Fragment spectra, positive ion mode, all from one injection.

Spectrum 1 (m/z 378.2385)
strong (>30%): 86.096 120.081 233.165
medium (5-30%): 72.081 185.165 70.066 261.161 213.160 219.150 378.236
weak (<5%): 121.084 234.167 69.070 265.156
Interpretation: Likely formula C20H31N3O4 ([M+H]+, ion C20H32N3O4+). It comes off at 3.1 min.
Fragment ions: 70.066 = C4H8N+; 72.081 = C4H10N+; 86.096 = C5H12N+; 120.081 = C8H10N+; 185.165 = C10H21N2O+; 213.160 = C11H21N2O2+; 219.150 = C13H19N2O+; 233.165 = C14H21N2O+; 261.161 = C15H21N2O2+; 378.236 = C20H32N3O4+ (precursor)
Possible structures for C20H31N3O4 [M+H]+ (probability): Ile-Phe-Val, CCC(C)C(N)C(=O)NC(Cc1ccccc1)C(=O)NC(C(=O)O)C(C)C: 23%; Leu-Phe-Val, CC(C)CC(N)C(=O)NC(Cc1ccccc1)C(=O)NC(C(=O)O)C(C)C: 5%; Leu-Val-Phe, CC(C)CC(N)C(=O)NC(C(=O)NC(Cc1ccccc1)C(=O)O)C(C)C: 4%; something else: 68%

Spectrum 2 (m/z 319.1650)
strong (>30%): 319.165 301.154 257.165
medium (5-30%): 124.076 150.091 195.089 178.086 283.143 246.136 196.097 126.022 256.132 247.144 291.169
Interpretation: Likely formula C17H22N2O4 ([M+H]+, ion C17H23N2O4+). It comes off at 3.1 min.
Fragment ions: 124.076 = C7H10NO+; 150.091 = C9H12NO+; 178.086 = C10H12NO2+; 195.089 = C10H13NO3+•; 196.097 = C10H14NO3+; 246.136 = C14H18N2O2+•; 247.144 = C14H19N2O2+ (loss of C3H4O2); 256.132 = C16H18NO2+ (loss of CH5NO2); 257.165 = C16H21N2O+ (loss of CH2O3); 283.143 = C17H19N2O2+ (loss of 2 H2O); 291.169 = C16H23N2O3+ (loss of CO); 301.154 = C17H21N2O3+ (loss of H2O); 319.165 = C17H23N2O4+ (precursor)

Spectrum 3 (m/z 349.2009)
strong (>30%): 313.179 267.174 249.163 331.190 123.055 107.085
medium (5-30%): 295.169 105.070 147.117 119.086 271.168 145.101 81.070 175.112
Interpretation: Likely formula C20H28O5 ([M+H]+, ion C20H29O5+). It comes off at 3.1 min.
Fragment ions: 81.070 = C6H9+; 105.070 = C8H9+; 107.085 = C8H11+; 119.086 = C9H11+; 145.101 = C11H13+; 147.117 = C11H15+; 175.112 = C12H15O+; 249.163 = C19H21+; 267.174 = C19H23O+ (loss of CH6O4); 271.168 = C18H23O2+ (loss of C2H6O3); 295.169 = C20H23O2+ (loss of 3 H2O); 313.179 = C20H25O3+ (loss of 2 H2O); 331.190 = C20H27O4+ (loss of H2O)

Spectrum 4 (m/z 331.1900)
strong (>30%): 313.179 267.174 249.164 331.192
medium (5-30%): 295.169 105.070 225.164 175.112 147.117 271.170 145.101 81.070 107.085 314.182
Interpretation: The ion is C20H27O4+. May be an in-source fragment of scan 3. It comes off at 3.1 min.
Fragment ions: 81.070 = C6H9+; 105.070 = C8H9+; 107.085 = C8H11+; 145.101 = C11H13+; 147.117 = C11H15+; 175.112 = C12H15O+; 225.164 = C17H21+; 249.164 = C19H21+ (loss of CH6O4); 267.174 = C19H23O+ (loss of CH2O2 + H2O); 271.170 = C18H23O2+ (loss of C2H4O2); 295.169 = C20H23O2+ (loss of 2 H2O); 313.179 = C20H25O3+ (loss of H2O); 331.192 = C20H27O4+ (precursor)

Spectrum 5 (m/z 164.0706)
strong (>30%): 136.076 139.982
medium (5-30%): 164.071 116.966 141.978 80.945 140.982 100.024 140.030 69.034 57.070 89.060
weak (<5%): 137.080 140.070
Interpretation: The ion is C9H10NO2+. This ion alone may not settle the call. It comes off at 3.1 min.
Fragment ions: 69.034 = C4H5O+ (loss of C5H5NO); 136.076 = C8H10NO+ (loss of CO); 164.071 = C9H10NO2+ (precursor)

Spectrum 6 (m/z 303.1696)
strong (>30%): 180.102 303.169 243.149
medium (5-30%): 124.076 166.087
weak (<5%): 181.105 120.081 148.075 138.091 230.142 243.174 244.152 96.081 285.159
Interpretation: Likely formula C17H22N2O3 ([M+H]+, ion C17H23N2O3+). It comes off at 3.2 min.
Fragment ions: 124.076 = C7H10NO+; 166.087 = C9H12NO2+; 180.102 = C10H14NO2+; 243.149 = C15H19N2O+ (loss of C2H4O2); 303.169 = C17H23N2O3+ (precursor)
Possible structures for C17H22N2O3 [M+H]+ (probability): CCC1=C(C)C(=O)NC1=Cc1[nH]c(C)c(CCC(=O)O)c1C: 17%; CCC1=C(C)C(=O)NC1=Cc1[nH]c(C)c(CC(=O)OC)c1C: 4%; C=CC1=C(C)C(Cc2[nH]cc(CCC(=O)OC)c2C)NC1=O: 4%; something else: 75%

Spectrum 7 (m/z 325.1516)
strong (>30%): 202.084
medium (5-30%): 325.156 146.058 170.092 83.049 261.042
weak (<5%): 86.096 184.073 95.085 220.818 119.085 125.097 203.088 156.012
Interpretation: The ion is C17H22N2NaO3+. This ion alone may not settle the call. It comes off at 3.2 min.
Fragment ions: 83.049 = C5H7O+; 86.096 = C5H12N+; 95.085 = C7H11+; 119.085 = C9H11+; 146.058 = C7H9NNaO+; 184.073 = C10H11NNaO+; 202.084 = C10H13NNaO2+; 325.156 = C17H22N2NaO3+ (precursor)

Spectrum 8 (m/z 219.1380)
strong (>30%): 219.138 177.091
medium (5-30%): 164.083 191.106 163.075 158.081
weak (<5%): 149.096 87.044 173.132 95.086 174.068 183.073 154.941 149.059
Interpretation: The ion is C14H19O2+. It comes off at 3.2 min.
Fragment ions: 87.044 = C4H7O2+; 95.086 = C7H11+; 149.096 = C10H13O+ (loss of C4H6O); 163.075 = C10H11O2+ (loss of C4H8); 164.083 = C10H12O2+•; 173.132 = C13H17+ (loss of CH2O2); 177.091 = C11H13O2+ (loss of C3H6); 191.106 = C12H15O2+ (loss of C2H4); 219.138 = C14H19O2+ (precursor)
Possible structures for C14H18O2 [M+H]+ (probability): 2,2,7,7-tetramethyl-3,6-dihydrofuro[3,2-g][1]benzofuran, CC1(C)Cc2ccc3c(c2O1)OC(C)(C)C3: 23%; 2,2-dimethyl-7-(2-methylprop-2-enoxy)-3H-1-benzofuran, C=C(C)COc1cccc2c1OC(C)(C)C2: 17%; something else: 60%

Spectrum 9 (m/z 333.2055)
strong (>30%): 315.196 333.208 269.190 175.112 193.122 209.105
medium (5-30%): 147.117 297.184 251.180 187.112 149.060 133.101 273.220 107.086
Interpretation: The ion is C20H29O4+. It comes off at 3.3 min.
Fragment ions: 107.086 = C8H11+; 133.101 = C10H13+; 147.117 = C11H15+; 149.060 = C9H9O2+; 175.112 = C12H15O+; 187.112 = C13H15O+; 193.122 = C12H17O2+; 251.180 = C19H23+ (loss of CH6O4); 269.190 = C19H25O+ (loss of CH2O2 + H2O); 297.184 = C20H25O2+ (loss of 2 H2O); 315.196 = C20H27O3+ (loss of H2O); 333.208 = C20H29O4+ (precursor)

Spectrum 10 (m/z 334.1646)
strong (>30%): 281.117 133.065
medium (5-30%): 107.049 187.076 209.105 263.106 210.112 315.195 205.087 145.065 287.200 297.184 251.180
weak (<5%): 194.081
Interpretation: Likely formula C18H20O5 ([M+NH4]+, ion C18H24NO5+). It comes off at 3.3 min.
Fragment ions: 107.049 = C7H7O+; 133.065 = C9H9O+; 145.065 = C10H9O+; 187.076 = C12H11O2+; 194.081 = C10H12NO3+; 205.087 = C12H13O3+; 209.105 = C11H15NO3+•; 210.112 = C11H16NO3+; 263.106 = C18H15O2+ (loss of H9NO3); 281.117 = C18H17O3+ (loss of 2 H2O + NH3)

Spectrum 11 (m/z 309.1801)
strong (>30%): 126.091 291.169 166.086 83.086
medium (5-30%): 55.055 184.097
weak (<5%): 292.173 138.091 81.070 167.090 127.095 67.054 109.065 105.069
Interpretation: Formula only (level 4): C16H24N2O4, [M+H]+. It comes off at 3.3 min.
Fragment ions: 55.055 = C4H7+; 83.086 = C6H11+; 126.091 = C7H12NO+; 166.086 = C9H12NO2+; 184.097 = C9H14NO3+; 291.169 = C16H23N2O3+ (loss of H2O)

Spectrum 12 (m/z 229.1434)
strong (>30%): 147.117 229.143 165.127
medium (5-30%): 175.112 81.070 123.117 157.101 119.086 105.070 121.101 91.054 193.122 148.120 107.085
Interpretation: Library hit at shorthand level: FA 12:2;O2 | C12H20O4 | [M+H]+. It comes off at 3.4 min.
Fragment ions: 81.070 = C6H9+; 91.054 = C7H7+; 105.070 = C8H9+; 107.085 = C8H11+; 119.086 = C9H11+; 121.101 = C9H13+; 123.117 = C9H15+; 147.117 = C11H15+ (loss of CH6O4); 157.101 = C12H13+ (loss of H8O4); 165.127 = C11H17O+ (loss of CH2O2 + H2O); 175.112 = C12H15O+ (loss of 3 H2O); 193.122 = C12H17O2+ (loss of 2 H2O); 229.143 = C12H21O4+ (precursor)

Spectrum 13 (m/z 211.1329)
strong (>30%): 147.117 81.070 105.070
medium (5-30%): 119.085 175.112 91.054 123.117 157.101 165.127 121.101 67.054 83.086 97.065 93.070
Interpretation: The ion is C12H19O3+. Possibly formed in the source. It comes off at 3.4 min.
Fragment ions: 67.054 = C5H7+; 81.070 = C6H9+; 83.086 = C6H11+; 91.054 = C7H7+; 93.070 = C7H9+; 97.065 = C6H9O+; 105.070 = C8H9+; 119.085 = C9H11+ (loss of C3H8O3); 121.101 = C9H13+ (loss of C3H6O3); 123.117 = C9H15+ (loss of C3H4O3); 147.117 = C11H15+ (loss of CH2O2 + H2O); 157.101 = C12H13+ (loss of 3 H2O); 165.127 = C11H17O+ (loss of CH2O2); 175.112 = C12H15O+ (loss of 2 H2O)

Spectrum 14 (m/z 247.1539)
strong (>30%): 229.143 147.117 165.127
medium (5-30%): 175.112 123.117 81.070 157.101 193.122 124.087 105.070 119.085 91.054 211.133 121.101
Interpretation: Likely formula C12H22O5 ([M+H]+, ion C12H23O5+). It comes off at 3.4 min.
Fragment ions: 81.070 = C6H9+; 91.054 = C7H7+; 105.070 = C8H9+; 119.085 = C9H11+; 121.101 = C9H13+; 123.117 = C9H15+; 147.117 = C11H15+; 157.101 = C12H13+ (loss of H10O5); 165.127 = C11H17O+ (loss of CH6O4); 175.112 = C12H15O+ (loss of H8O4); 193.122 = C12H17O2+ (loss of 3 H2O); 211.133 = C12H19O3+ (loss of 2 H2O); 229.143 = C12H21O4+ (loss of H2O)
Possible structures for C12H22O5 [M+H]+ (probability): 3-hydroxydodecanedioic acid, O=C(O)CCCCCCCCC(O)CC(=O)O: 43%; 6-hydroxydodecanedioic acid, O=C(O)CCCCCC(O)CCCCC(=O)O: 8%; 5-hydroxydodecanedioic acid, O=C(O)CCCCCCC(O)CCCC(=O)O: 5%; something else: 44%

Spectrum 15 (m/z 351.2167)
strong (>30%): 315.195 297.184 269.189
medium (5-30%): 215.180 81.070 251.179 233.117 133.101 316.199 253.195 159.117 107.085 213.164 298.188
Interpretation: Likely formula C20H30O5 ([M+H]+, ion C20H31O5+). It comes off at 3.4 min.
Fragment ions: 81.070 = C6H9+; 107.085 = C8H11+; 133.101 = C10H13+; 159.117 = C12H15+; 213.164 = C16H21+; 215.180 = C16H23+; 233.117 = C14H17O3+; 251.179 = C19H23+; 253.195 = C19H25+ (loss of CH6O5); 269.189 = C19H25O+ (loss of CH6O4); 297.184 = C20H25O2+ (loss of 3 H2O); 315.195 = C20H27O3+ (loss of 2 H2O)

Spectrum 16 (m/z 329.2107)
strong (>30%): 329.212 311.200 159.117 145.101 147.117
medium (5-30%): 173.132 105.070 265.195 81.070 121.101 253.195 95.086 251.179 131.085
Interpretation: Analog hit: Gitoxigenin | CC12CCC(O)CC1CCC1C2CCC2(C)C(C3=CC(=O)OC3)C(O)CC12O | [M+H-H2O]+ | delta -44.0262 | -C2H4O. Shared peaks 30, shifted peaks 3. That gives C21H29O3+. The scaffold is a hypothesis. It comes off at 3.4 min.
Fragment ions: 81.070 = C6H9+; 95.086 = C7H11+; 105.070 = C8H9+; 121.101 = C9H13+; 131.085 = C10H11+; 145.101 = C11H13+; 147.117 = C11H15+; 159.117 = C12H15+; 173.132 = C13H17+; 265.195 = C20H25+ (loss of CH2O2 + H2O); 311.200 = C21H27O2+ (loss of H2O); 329.212 = C21H29O3+ (precursor)

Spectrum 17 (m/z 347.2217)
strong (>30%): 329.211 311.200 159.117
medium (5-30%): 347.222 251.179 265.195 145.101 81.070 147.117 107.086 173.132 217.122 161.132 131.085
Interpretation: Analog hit: Digitoxigenin | CC12CCC(O)CC1CCC1C2CCC2(C)C(C3=CC(=O)OC3)CCC12O | [M+H]+ | delta -28.0313 | -C2H4. (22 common, 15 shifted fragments) So [M+H]+ of C21H30O4. The scaffold is a hypothesis. It comes off at 3.4 min.
Fragment ions: 81.070 = C6H9+; 107.086 = C8H11+; 131.085 = C10H11+; 145.101 = C11H13+; 147.117 = C11H15+; 159.117 = C12H15+; 161.132 = C12H17+; 173.132 = C13H17+; 217.122 = C14H17O2+; 251.179 = C19H23+ (loss of C2H8O4); 265.195 = C20H25+ (loss of CH6O4); 311.200 = C21H27O2+ (loss of 2 H2O); 329.211 = C21H29O3+ (loss of H2O); 347.222 = C21H31O4+ (precursor)

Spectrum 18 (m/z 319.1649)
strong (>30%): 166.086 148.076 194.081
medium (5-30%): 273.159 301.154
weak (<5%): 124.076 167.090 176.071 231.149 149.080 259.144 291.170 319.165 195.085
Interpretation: Likely formula C17H22N2O4 ([M+H]+, ion C17H23N2O4+). It comes off at 3.5 min.
Fragment ions: 124.076 = C7H10NO+; 148.076 = C9H10NO+; 166.086 = C9H12NO2+; 176.071 = C10H10NO2+; 194.081 = C10H12NO3+; 231.149 = C14H19N2O+ (loss of C3H4O3); 273.159 = C16H21N2O2+ (loss of CH2O2); 301.154 = C17H21N2O3+ (loss of H2O); 319.165 = C17H23N2O4+ (precursor)

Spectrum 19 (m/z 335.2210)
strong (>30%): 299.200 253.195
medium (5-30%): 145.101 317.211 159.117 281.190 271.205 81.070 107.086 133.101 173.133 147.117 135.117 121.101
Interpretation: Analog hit: 12-Ketolithocholic acid | CC(CCC(=O)O)C1CCC2C3CCC4CC(O)CCC4(C)C3CC(=O)C12C | [M+H]+ | delta -56.0626 | -C4H8. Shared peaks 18, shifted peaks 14. Formula C20H30O4, [M+H]+. The formula is firmer than the structure. It comes off at 3.5 min.
Fragment ions: 81.070 = C6H9+; 107.086 = C8H11+; 121.101 = C9H13+; 133.101 = C10H13+; 135.117 = C10H15+; 145.101 = C11H13+; 147.117 = C11H15+; 159.117 = C12H15+; 173.133 = C13H17+; 253.195 = C19H25+ (loss of CH6O4); 271.205 = C19H27O+ (loss of CH2O2 + H2O); 281.190 = C20H25O+ (loss of 3 H2O); 299.200 = C20H27O2+ (loss of 2 H2O); 317.211 = C20H29O3+ (loss of H2O)

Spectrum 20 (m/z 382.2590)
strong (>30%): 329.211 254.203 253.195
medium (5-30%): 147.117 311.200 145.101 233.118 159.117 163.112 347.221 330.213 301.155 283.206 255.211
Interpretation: Likely formula C21H32O5 ([M+NH4]+, ion C21H36NO5+). Likely class: Steroids and steroid derivatives. It comes off at 3.6 min.
Fragment ions: 145.101 = C11H13+; 147.117 = C11H15+; 159.117 = C12H15+; 163.112 = C11H15O+; 253.195 = C19H25+; 254.203 = C19H26+•; 255.211 = C19H27+; 283.206 = C20H27O+ (loss of CH9NO4); 311.200 = C21H27O2+ (loss of H9NO3); 329.211 = C21H29O3+ (loss of 2 H2O + NH3); 347.221 = C21H31O4+ (loss of H2O + NH3)

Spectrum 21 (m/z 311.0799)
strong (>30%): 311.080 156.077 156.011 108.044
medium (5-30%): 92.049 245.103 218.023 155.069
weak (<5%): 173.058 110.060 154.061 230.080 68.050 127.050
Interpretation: [M+H]+, C12H14N4O4S, COc1cc(NS(=O)(=O)c2ccc(N)cc2)nc(OC)n1, Sulfadimethoxine [level 2] Alternative with the same formula: Sulfadoxine (COc1ncnc(NS(=O)(=O)c2ccc(N)cc2)c1OC). It comes off at 3.6 min.
Fragment ions: 92.049 = C6H6N+; 108.044 = C6H6NO+; 110.060 = C6H8NO+; 127.050 = C5H7N2O2+; 154.061 = C6H8N3O2+; 156.011 = C6H6NO2S+; 156.077 = C6H10N3O2+; 218.023 = C6H8N3O4S+ (loss of C6H7N); 245.103 = C12H13N4O2+ (loss of H2O2S); 311.080 = C12H15N4O4S+ (precursor)

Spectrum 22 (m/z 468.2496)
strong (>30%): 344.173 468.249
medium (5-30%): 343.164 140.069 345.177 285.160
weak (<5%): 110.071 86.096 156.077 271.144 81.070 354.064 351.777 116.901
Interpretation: The ion is C26H34N3O5+. Possibly formed in the source. It comes off at 3.6 min.
Fragment ions: 285.160 = C17H21N2O2+; 343.164 = C19H23N2O4+; 344.173 = C19H24N2O4+•; 468.249 = C26H34N3O5+ (precursor)

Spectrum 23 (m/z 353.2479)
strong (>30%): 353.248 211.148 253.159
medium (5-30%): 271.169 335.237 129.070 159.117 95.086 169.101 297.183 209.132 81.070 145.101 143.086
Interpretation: The ion is C24H33O2+. It comes off at 3.6 min.
Fragment ions: 81.070 = C6H9+; 95.086 = C7H11+; 129.070 = C10H9+; 143.086 = C11H11+; 145.101 = C11H13+; 159.117 = C12H15+; 169.101 = C13H13+; 209.132 = C16H17+; 211.148 = C16H19+; 253.159 = C18H21O+; 271.169 = C18H23O2+ (loss of C6H10); 335.237 = C24H31O+ (loss of H2O); 353.248 = C24H33O2+ (precursor)

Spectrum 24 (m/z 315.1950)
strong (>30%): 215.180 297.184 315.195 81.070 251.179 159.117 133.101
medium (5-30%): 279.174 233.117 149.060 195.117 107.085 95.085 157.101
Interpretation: The ion is C20H27O3+. It comes off at 3.7 min.
Fragment ions: 81.070 = C6H9+; 95.085 = C7H11+; 107.085 = C8H11+; 133.101 = C10H13+; 149.060 = C9H9O2+; 157.101 = C12H13+; 159.117 = C12H15+; 195.117 = C15H15+; 215.180 = C16H23+; 233.117 = C14H17O3+ (loss of C6H10); 251.179 = C19H23+ (loss of CH2O2 + H2O); 279.174 = C20H23O+ (loss of 2 H2O); 297.184 = C20H25O2+ (loss of H2O); 315.195 = C20H27O3+ (precursor)

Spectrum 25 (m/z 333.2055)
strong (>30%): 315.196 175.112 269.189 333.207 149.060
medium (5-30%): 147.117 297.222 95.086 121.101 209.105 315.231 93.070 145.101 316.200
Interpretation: The ion is C20H29O4+. It comes off at 3.8 min.
Fragment ions: 93.070 = C7H9+; 95.086 = C7H11+; 121.101 = C9H13+; 145.101 = C11H13+; 147.117 = C11H15+; 149.060 = C9H9O2+; 175.112 = C12H15O+; 269.189 = C19H25O+ (loss of CH2O2 + H2O); 315.196 = C20H27O3+ (loss of H2O); 333.207 = C20H29O4+ (precursor)

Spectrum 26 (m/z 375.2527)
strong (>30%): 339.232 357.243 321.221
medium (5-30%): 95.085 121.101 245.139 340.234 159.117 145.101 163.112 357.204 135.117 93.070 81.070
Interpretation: The ion is C23H35O4+. It comes off at 3.8 min.
Fragment ions: 81.070 = C6H9+; 93.070 = C7H9+; 95.085 = C7H11+; 121.101 = C9H13+; 135.117 = C10H15+; 145.101 = C11H13+; 159.117 = C12H15+; 163.112 = C11H15O+; 321.221 = C23H29O+ (loss of 3 H2O); 339.232 = C23H31O2+ (loss of 2 H2O); 357.243 = C23H33O3+ (loss of H2O)
Possible structures (probability): CC(CC(=O)O)C1CCC2C3C(=O)CC4CC(=O)CCC4(C)C3CCC12C as [M+H]+: 13%; Calcitroate, C=C1C(=CC=C2CCCC3(C)C2CCC3C(C)CC(=O)O)CC(O)CC1O as [M+H]+: 4%; CC(CC(=O)O)C1CCC2C3C(O)CC4CC(=O)CCC4(C)C3CC(O)C12C as [M+H-H2O]+: 4%; something else: 79%

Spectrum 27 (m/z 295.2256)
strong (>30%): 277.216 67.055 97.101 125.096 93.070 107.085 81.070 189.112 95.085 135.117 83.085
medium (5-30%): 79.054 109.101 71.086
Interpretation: The ion is C18H31O3+. It comes off at 3.8 min.
Fragment ions: 67.055 = C5H7+; 71.086 = C5H11+; 79.054 = C6H7+; 81.070 = C6H9+; 83.085 = C6H11+; 93.070 = C7H9+; 95.085 = C7H11+; 97.101 = C7H13+; 107.085 = C8H11+; 109.101 = C8H13+; 125.096 = C8H13O+; 135.117 = C10H15+; 277.216 = C18H29O2+ (loss of H2O)

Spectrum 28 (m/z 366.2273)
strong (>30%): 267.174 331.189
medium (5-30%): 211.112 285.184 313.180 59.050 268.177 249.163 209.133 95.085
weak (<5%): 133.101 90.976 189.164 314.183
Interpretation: Likely formula C20H28O5 ([M+NH4]+, ion C20H32NO5+). It comes off at 3.9 min.
Fragment ions: 59.050 = C3H7O+; 95.085 = C7H11+; 249.163 = C19H21+; 267.174 = C19H23O+ (loss of CH9NO4); 285.184 = C19H25O2+ (loss of CH7NO3); 313.180 = C20H25O3+ (loss of 2 H2O + NH3); 331.189 = C20H27O4+ (loss of H2O + NH3)

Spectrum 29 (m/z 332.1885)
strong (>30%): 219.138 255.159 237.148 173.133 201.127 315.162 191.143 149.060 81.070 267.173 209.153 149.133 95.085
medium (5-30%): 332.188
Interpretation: The ion is C16H30NO4S+. It comes off at 3.9 min.
Fragment ions: 81.070 = C6H9+; 95.085 = C7H11+; 149.060 = C9H9O2+; 149.133 = C11H17+; 173.133 = C13H17+; 191.143 = C13H19O+; 201.127 = C14H17O+; 209.153 = C13H21O2+; 219.138 = C14H19O2+; 237.148 = C14H21O3+ (loss of C2H9NOS); 255.159 = C14H23O4+ (loss of C2H7NS); 315.162 = C16H27O4S+ (loss of NH3); 332.188 = C16H30NO4S+ (precursor)

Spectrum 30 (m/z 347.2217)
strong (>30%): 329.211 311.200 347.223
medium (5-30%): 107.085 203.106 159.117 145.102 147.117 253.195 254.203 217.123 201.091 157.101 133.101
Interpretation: The ion is C21H31O4+. It comes off at 3.9 min.
Fragment ions: 107.085 = C8H11+; 133.101 = C10H13+; 145.102 = C11H13+; 147.117 = C11H15+; 157.101 = C12H13+; 159.117 = C12H15+; 201.091 = C13H13O2+; 203.106 = C13H15O2+; 217.123 = C14H17O2+; 253.195 = C19H25+ (loss of C2H6O4); 254.203 = C19H26+•; 311.200 = C21H27O2+ (loss of 2 H2O); 329.211 = C21H29O3+ (loss of H2O); 347.223 = C21H31O4+ (precursor)

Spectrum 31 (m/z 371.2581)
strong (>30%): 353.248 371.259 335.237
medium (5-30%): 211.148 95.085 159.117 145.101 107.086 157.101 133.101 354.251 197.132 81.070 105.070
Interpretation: The ion is C24H35O3+. Likely class: Steroids and steroid derivatives. It comes off at 3.9 min.
Fragment ions: 81.070 = C6H9+; 95.085 = C7H11+; 105.070 = C8H9+; 107.086 = C8H11+; 133.101 = C10H13+; 145.101 = C11H13+; 157.101 = C12H13+; 159.117 = C12H15+; 197.132 = C15H17+; 211.148 = C16H19+; 335.237 = C24H31O+ (loss of 2 H2O); 353.248 = C24H33O2+ (loss of H2O); 371.259 = C24H35O3+ (precursor)

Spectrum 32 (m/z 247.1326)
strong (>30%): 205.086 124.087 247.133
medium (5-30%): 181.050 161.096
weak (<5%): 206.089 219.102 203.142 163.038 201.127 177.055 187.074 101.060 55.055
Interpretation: The ion is C15H19O3+. It comes off at 3.9 min.
Fragment ions: 161.096 = C11H13O+ (loss of C4H6O2); 205.086 = C12H13O3+ (loss of C3H6); 247.133 = C15H19O3+ (precursor)

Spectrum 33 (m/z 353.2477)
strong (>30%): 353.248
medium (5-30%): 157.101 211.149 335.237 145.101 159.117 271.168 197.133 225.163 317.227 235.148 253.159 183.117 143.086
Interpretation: The ion is C24H33O2+. Possibly formed in the source. It comes off at 4.0 min.
Fragment ions: 143.086 = C11H11+; 145.101 = C11H13+; 157.101 = C12H13+; 159.117 = C12H15+; 183.117 = C14H15+; 197.133 = C15H17+; 211.149 = C16H19+; 225.163 = C17H21+; 235.148 = C18H19+; 253.159 = C18H21O+; 271.168 = C18H23O2+ (loss of C6H10); 317.227 = C24H29+ (loss of 2 H2O); 335.237 = C24H31O+ (loss of H2O); 353.248 = C24H33O2+ (precursor)

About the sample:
Source: Mus musculus
Instrument: Q Exactive
Preparation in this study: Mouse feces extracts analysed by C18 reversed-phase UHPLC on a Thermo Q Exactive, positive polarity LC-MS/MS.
Genotype: Fpr1 knockout
Medium: high-fat diet
Material: feces
Project: SEED - Fpr1
